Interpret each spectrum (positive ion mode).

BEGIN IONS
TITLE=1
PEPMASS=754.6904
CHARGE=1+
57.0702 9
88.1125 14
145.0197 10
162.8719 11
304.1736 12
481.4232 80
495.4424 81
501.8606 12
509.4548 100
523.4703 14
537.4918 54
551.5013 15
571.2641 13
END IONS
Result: The ion is C46H92NO6+. RT = 815 s Collision energy 22.5.
Annotated peaks: 551.5013 C35H67O4+; 523.4703 C33H63O4+; 509.4548 C32H61O4+; 495.4424 C31H59O4+; 481.4232 C30H57O4+; 304.1736 C14H26NO6+; 57.0702 C4H9+

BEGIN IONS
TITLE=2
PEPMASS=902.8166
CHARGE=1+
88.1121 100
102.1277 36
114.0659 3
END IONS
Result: The ion is C57H108NO6+. RT = 817 s Collision energy 22.5.

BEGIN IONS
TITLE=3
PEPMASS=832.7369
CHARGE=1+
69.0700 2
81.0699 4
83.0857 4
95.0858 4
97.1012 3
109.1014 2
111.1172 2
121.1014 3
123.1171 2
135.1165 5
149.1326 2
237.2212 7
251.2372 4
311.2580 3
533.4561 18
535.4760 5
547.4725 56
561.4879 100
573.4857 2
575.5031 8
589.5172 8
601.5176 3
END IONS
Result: [M+NH4]+ of TG 49:3, C52H94O6 (rule-based lipid annotation). RT = 815 s Collision energy 22.5.
Annotated peaks: 589.5172 C38H69O4+; 575.5031 C37H67O4+; 561.4879 C36H65O4+; 547.4725 C35H63O4+; 533.4561 C34H61O4+; 237.2212 C16H29O+; 135.1165 C10H15+; 95.0858 C7H11+

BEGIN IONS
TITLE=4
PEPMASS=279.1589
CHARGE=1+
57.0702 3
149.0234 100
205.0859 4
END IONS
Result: The ion is C16H23O4+. RT = 816 s Collision energy 22.5.
Annotated peaks: 149.0234 C8H5O3+ (C8H18O lost)
Structure candidates for C16H22O4 [M+H]+, most likely first: Dibutyl phthalate, CCCCOC(=O)c1ccccc1C(=O)OCCCC, p=44%; Diisobutyl phthalate, CC(C)COC(=O)c1ccccc1C(=O)OCC(C)C, p=8%; Butyl isobutyl phthalate, CCCCOC(=O)c1ccccc1C(=O)OCC(C)C, p=5%; Octyl hydrogen phthalate, CCCCCCCCOC(=O)c1ccccc1C(=O)O, p=5%; something else, p=38%

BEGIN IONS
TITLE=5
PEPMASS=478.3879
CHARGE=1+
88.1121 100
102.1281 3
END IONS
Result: The ion is C29H52NO4+. RT = 815 s Collision energy 22.5.
Annotated peaks: 88.1121 C5H14N+

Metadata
Species: Homo sapiens
MS platform: Thermo Q Exactive Orbitrap
Study design: Monophasic lipid extraction was characterised in HepG2 cancer cells. Cells were treated with a desaturase inhibitor for 24 h and compared with untreated controls to see changes in lipid families.
Sample: method: Reversed phase; Acquity CSH C18 (100 x 2.1mm, 1.7um); material: HepG2 cells; time: 24 h; strain: HepG2; treatment: untreated control
Study: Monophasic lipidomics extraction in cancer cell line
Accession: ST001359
